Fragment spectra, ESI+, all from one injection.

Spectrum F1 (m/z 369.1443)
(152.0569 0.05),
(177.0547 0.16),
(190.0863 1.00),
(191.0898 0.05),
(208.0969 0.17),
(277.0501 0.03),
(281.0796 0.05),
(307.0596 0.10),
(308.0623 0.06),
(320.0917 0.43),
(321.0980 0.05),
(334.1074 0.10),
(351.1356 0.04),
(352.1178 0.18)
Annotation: C20H21N2O5+; most likely C20H20N2O5 as [M+H]+. No structure assigned. Retention 1.8 min.
Fragment ions: 177.0547: C10H9O3+; 190.0863: C11H12NO2+; 208.0969: C11H14NO3+; 320.0917: C19H14NO4+ (CH7NO lost); 334.1074: C20H16NO4+ (H2O + NH3 lost); 351.1356: C20H19N2O4+ (H2O lost); 352.1178: C20H18NO5+ (NH3 lost)

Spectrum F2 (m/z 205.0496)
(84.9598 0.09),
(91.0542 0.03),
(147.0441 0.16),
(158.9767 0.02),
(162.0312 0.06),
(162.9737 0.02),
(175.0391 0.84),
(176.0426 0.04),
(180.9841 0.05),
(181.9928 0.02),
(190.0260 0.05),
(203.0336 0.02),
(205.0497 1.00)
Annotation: The ion is C11H9O4+. Retention 1.8 min.
Possible structures for C11H8O4 [M+H]+ (probability): 7-methoxy-2-oxo-2H-chromene-8-carbaldehyde, COc1ccc2ccc(=O)oc2c1C=O (0.11); none of these (0.89)
Fragment ions: 147.0441: C9H7O2+ (C2H2O2 lost); 175.0391: C10H7O3+ (CH2O lost); 205.0497: C11H9O4+ precursor

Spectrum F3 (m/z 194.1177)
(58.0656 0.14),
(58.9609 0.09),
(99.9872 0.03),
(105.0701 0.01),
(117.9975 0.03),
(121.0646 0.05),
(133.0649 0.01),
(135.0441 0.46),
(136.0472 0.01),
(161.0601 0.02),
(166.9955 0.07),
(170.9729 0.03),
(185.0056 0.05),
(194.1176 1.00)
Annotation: C11H16NO2+; most likely C11H15NO2 as [M+H]+. No structure assigned. Retention 1.9 min.
Fragment ions: 58.0656: C3H8N+; 121.0646: C8H9O+ (C3H7NO lost); 135.0441: C8H7O2+ (C3H9N lost); 194.1176: C11H16NO2+ precursor

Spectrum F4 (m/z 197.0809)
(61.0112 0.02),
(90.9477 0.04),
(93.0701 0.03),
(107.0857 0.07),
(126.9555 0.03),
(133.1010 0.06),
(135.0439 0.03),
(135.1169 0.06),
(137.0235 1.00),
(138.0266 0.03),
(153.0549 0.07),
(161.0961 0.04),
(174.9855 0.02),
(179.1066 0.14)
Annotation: The ion is C10H13O4+. Retention 2.0 min.
Fragment ions: 107.0857: C8H11+ (C2H2O4 lost); 137.0235: C7H5O3+ (C3H8O lost); 153.0549: C8H9O3+ (C2H4O lost)

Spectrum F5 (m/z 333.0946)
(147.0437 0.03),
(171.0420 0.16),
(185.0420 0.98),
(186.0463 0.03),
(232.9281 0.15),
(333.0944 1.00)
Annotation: C15H18NaO7+; most likely C15H18O7 as [M+Na]+. No structure assigned. Retention 2.0 min.
Possible structures for C15H18O7 [M+Na]+ (probability): 1-O-trans-cinnamoyl-beta-D-glucopyranose, O=C(C=Cc1ccccc1)OC1OC(CO)C(O)C(O)C1O (0.30); none of these (0.70)
Fragment ions: 171.0420: C9H8NaO2+; 185.0420: C6H10NaO5+; 333.0944: C15H18NaO7+ precursor

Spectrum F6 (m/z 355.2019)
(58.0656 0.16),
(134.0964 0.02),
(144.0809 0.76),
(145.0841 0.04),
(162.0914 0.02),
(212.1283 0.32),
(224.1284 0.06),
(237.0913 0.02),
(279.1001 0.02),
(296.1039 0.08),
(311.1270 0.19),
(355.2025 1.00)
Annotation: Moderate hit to Yohimbine, COC(=O)C1C(O)CCC2CN3CCc4c([nH]c5ccccc45)C3CC21; C21H26N2O3 as [M+H]+. The formula is firmer than the structure. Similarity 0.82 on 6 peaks. Retention 2.0 min.
Fragment ions: 134.0964: C9H12N+; 144.0809: C10H10N+; 162.0914: C10H12NO+; 212.1283: C11H18NO3+; 224.1284: C12H18NO3+; 355.2025: C21H27N2O3+ precursor

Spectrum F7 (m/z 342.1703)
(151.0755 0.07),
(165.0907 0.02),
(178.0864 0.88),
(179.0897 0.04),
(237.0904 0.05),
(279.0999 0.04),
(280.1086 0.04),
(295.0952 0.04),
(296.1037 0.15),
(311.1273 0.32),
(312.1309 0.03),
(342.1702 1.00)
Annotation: The ion is C20H24NO4+. Retention 2.0 min.
Fragment ions: 151.0755: C9H11O2+; 178.0864: C10H12NO2+; 237.0904: C16H13O2+; 296.1037: C18H16O4+•; 311.1273: C19H19O4+ (CH5N lost); 342.1702: C20H24NO4+ precursor

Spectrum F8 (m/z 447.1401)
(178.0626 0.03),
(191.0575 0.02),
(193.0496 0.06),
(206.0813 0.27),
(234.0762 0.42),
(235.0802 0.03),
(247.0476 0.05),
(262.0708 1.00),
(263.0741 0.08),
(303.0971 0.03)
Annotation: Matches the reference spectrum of Trichodermamide C. Formula C21H22N2O9, ion [M+H]+, structure N1=C(C(=O)N(C)c2cc3ccc(OC)c(OC)c3oc2=O)CC2(O)C(O)C=CC(O)C2O1. Retention 2.1 min.
Fragment ions: 193.0496: C10H9O4+; 206.0813: C11H12NO3+; 234.0762: C12H12NO4+ (piece *N(C)c1cc2ccc(OC)c(OC)c2oc1=O); 262.0708: C13H12NO5+ (piece *C(=O)N(C)c1cc2ccc(OC)c(OC)c2oc1=O); 303.0971: C15H15N2O5+

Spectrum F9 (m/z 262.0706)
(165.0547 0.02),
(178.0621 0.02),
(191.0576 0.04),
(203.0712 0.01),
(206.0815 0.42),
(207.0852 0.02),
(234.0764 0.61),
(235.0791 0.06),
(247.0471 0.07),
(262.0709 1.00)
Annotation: The ion is C13H12NO5+. Retention 2.1 min.
Fragment ions: 206.0815: C11H12NO3+ (C2O2 lost); 234.0764: C12H12NO4+ (CO lost); 247.0471: C12H9NO5+•; 262.0709: C13H12NO5+ precursor

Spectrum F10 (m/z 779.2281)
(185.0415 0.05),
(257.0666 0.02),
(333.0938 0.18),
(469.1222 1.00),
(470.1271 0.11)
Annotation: Unassigned. Retention 2.1 min.

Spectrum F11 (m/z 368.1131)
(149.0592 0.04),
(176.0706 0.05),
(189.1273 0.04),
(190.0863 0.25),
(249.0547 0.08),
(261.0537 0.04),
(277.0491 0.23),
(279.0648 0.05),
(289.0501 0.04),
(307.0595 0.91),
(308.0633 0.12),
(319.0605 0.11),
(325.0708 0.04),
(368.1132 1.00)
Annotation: Neutral formula C20H17NO6 ([M+H]+); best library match Bicuculline, SMILES CN1CCc2cc3c(cc2C1C1OC(=O)c2c1ccc1c2OCO1)OCO3. Retention 2.2 min.
Fragment ions: 149.0592: C9H9O2+; 176.0706: C10H10NO2+; 190.0863: C11H12NO2+ (piece *C1c2cc3c(cc2CCN1C)OCO3); 249.0547: C16H9O3+; 261.0537: C17H9O3+; 277.0491: C17H9O4+ (C3H9NO2 lost); 279.0648: C17H11O4+ (C3H7NO2 lost); 307.0595: C18H11O5+ (C2H7NO lost); 319.0605: C19H11O5+ (CH7NO lost); 325.0708: C18H13O6+ (C2H5N lost); 368.1132: C20H18NO6+ precursor

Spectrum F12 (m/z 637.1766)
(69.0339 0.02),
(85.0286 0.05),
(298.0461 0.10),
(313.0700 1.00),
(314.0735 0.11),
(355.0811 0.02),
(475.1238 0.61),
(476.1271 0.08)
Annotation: Putatively Germanasim E (C29H32O16, [M+H]+): COc1c2c(cc3occ(-c4ccc(OC5OC(COC6OC(CO)C(O)C(O)C6O)C(O)C(O)C5O)cc4)c(=O)c13)OCO2 Regioisomers cannot be ruled out by MS2. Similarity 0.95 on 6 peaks. Retention 2.3 min.
Fragment ions: 313.0700: C17H13O6+; 355.0811: C19H15O7+; 475.1238: C23H23O11+

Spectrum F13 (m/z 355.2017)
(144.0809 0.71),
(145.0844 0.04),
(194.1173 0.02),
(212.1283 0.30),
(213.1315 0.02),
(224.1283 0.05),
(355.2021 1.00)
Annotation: Level 2: Yohimbine | C21H26N2O3 | [M+H]+ | COC(=O)C1C(O)CCC2CN3CCc4c([nH]c5ccccc45)C3CC21. Retention 2.3 min.
Fragment ions: 144.0809: C10H10N+; 194.1173: C11H16NO2+; 212.1283: C11H18NO3+; 224.1283: C12H18NO3+; 355.2021: C21H27N2O3+ precursor

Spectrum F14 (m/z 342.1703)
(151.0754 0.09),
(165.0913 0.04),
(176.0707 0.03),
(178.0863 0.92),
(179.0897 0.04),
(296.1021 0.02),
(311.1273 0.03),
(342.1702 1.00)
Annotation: The ion is C20H24NO4+. Retention 2.4 min.
Fragment ions: 151.0754: C9H11O2+; 178.0863: C10H12NO2+; 342.1702: C20H24NO4+ precursor

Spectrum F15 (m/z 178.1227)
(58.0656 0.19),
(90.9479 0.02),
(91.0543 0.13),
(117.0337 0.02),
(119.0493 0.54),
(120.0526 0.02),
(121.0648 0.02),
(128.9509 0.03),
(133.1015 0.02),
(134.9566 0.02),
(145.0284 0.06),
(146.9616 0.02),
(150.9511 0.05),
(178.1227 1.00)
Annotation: The ion is C11H16NO+. Retention 2.5 min.
Possible structures for C11H16NO [M]+ (probability): (3-formylphenyl)methyl-trimethylazanium, C[N+](C)(C)Cc1cccc(C=O)c1 (0.34); (2-formylphenyl)methyl-trimethylazanium, C[N+](C)(C)Cc1ccccc1C=O (0.27); trimethyl(phenacyl)azanium, C[N+](C)(C)CC(=O)c1ccccc1 (0.16); (4-formylphenyl)methyl-trimethylazanium, C[N+](C)(C)Cc1ccc(C=O)cc1 (0.04); none of these (0.19)
Fragment ions: 58.0656: C3H8N+; 91.0543: C7H7+ (C4H9NO lost); 119.0493: C8H7O+ (C3H9N lost); 178.1227: C11H16NO+ precursor

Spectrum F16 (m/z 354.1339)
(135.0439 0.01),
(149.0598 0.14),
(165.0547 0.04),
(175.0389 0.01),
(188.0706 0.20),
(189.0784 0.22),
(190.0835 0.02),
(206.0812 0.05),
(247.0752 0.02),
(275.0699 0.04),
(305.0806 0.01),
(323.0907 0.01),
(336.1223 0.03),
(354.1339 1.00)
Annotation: [M+H]+, C20H19NO5, CN1CCc2cc3c(cc2C(=O)Cc2ccc4c(c2C1)OCO4)OCO3, Protopine [level 2] The spectrum does not separate it from 3-methyl-8,10,20,22-tetraoxa-3-azapentacyclo[15.7.0.0,.0,.0,]tetracosa-1(17),5,7(11),12,18,23-hexaen-14-one (CN1Cc2cc3c(cc2CCC(=O)c2cc4c(cc2C1)OCO4)OCO3). Retention 2.6 min.
Fragment ions: 135.0439: C8H7O2+; 149.0598: C9H9O2+; 165.0547: C9H9O3+; 175.0389: C10H7O3+; 188.0706: C11H10NO2+; 189.0784: C11H11NO2+•; 206.0812: C11H12NO3+; 247.0752: C17H11O2+; 275.0699: C18H11O3+ (C2H9NO2 lost); 305.0806: C19H13O4+ (CH7NO lost); 323.0907: C19H15O5+ (CH5N lost); 336.1223: C20H18NO4+ (H2O lost); 354.1339: C20H20NO5+ precursor

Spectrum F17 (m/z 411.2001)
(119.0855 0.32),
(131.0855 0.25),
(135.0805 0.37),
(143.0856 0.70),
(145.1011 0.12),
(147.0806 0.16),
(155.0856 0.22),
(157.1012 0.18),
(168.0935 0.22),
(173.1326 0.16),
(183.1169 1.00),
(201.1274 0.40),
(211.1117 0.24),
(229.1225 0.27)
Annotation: Level 2: C21H30O8 | [M+H]+ | C=CC1(C)CC(OC(=O)C(=C)C(O)CO)C(C(=C)C(=O)OC)C(O)C1C(=C)CO. Retention 2.6 min.
Fragment ions: 119.0855: C9H11+; 131.0855: C10H11+; 135.0805: C9H11O+; 143.0856: C11H11+; 145.1011: C11H13+; 147.0806: C10H11O+; 155.0856: C12H11+; 157.1012: C12H13+; 168.0935: C13H12+•; 173.1326: C13H17+; 183.1169: C14H15+; 201.1274: C14H17O+; 211.1117: C15H15O+; 229.1225: C15H17O2+

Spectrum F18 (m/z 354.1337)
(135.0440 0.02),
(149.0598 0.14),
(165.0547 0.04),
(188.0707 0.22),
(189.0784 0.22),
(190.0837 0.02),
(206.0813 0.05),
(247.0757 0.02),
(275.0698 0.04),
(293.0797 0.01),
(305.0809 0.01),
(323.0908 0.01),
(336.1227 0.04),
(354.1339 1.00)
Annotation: [M+H]+ of Protopine (C20H19NO5); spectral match. CN1CCc2cc3c(cc2C(=O)Cc2ccc4c(c2C1)OCO4)OCO3 Ambiguous: 3-methyl-8,10,20,22-tetraoxa-3-azapentacyclo[15.7.0.0,.0,.0,]tetracosa-1(17),5,7(11),12,18,23-hexaen-14-one (CN1Cc2cc3c(cc2CCC(=O)c2cc4c(cc2C1)OCO4)OCO3) fits too. Retention 2.8 min.
Fragment ions: 135.0440: C8H7O2+; 149.0598: C9H9O2+; 165.0547: C9H9O3+; 188.0707: C11H10NO2+; 189.0784: C11H11NO2+•; 206.0813: C11H12NO3+; 247.0757: C17H11O2+; 275.0698: C18H11O3+ (C2H9NO2 lost); 305.0809: C19H13O4+ (CH7NO lost); 323.0908: C19H15O5+ (CH5N lost); 336.1227: C20H18NO4+ (H2O lost); 354.1339: C20H20NO5+ precursor

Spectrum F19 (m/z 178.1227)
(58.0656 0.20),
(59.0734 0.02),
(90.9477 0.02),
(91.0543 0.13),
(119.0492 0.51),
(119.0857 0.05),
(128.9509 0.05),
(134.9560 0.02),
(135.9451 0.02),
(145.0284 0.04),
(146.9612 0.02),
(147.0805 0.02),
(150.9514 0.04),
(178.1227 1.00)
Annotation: The ion is C11H16NO+. Retention 2.8 min.
Possible structures for C11H16NO [M]+ (probability): (3-formylphenyl)methyl-trimethylazanium, C[N+](C)(C)Cc1cccc(C=O)c1 (0.08); (2-formylphenyl)methyl-trimethylazanium, C[N+](C)(C)Cc1ccccc1C=O (0.05); none of these (0.87)
Fragment ions: 58.0656: C3H8N+; 91.0543: C7H7+ (C4H9NO lost); 119.0492: C8H7O+ (C3H9N lost); 119.0857: C9H11+ (C2H5NO lost); 178.1227: C11H16NO+ precursor

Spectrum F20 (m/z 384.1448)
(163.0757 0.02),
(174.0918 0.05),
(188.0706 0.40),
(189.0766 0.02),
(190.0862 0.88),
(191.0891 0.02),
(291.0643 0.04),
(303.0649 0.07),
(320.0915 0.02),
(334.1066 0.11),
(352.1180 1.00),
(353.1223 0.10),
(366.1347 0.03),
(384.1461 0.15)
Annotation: C21H21NO6, seen as [M+H]+. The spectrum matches Rhoeadine, COC1OC2c3cc4c(cc3CCN(C)C2c2ccc3c(c21)OCO3)OCO4 (MSI level 2). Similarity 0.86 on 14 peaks. Retention 2.8 min.
Fragment ions: 188.0706: C11H10NO2+; 190.0862: C11H12NO2+; 291.0643: C18H11O4+ (C3H11NO2 lost); 303.0649: C19H11O4+ (C2H11NO2 lost); 320.0915: C19H14NO4+ (C2H8O2 lost); 334.1066: C20H16NO4+ (CH6O2 lost); 352.1180: C20H18NO5+ (CH4O lost); 366.1347: C21H20NO5+ (H2O lost); 384.1461: C21H22NO6+ precursor

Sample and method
Instrument: Q-Exactive plus
Dose: concentration level 1
Run type: standard
Material: NIH standard mixture
Method: MS1 resolution 35K, TOP4
Dataset: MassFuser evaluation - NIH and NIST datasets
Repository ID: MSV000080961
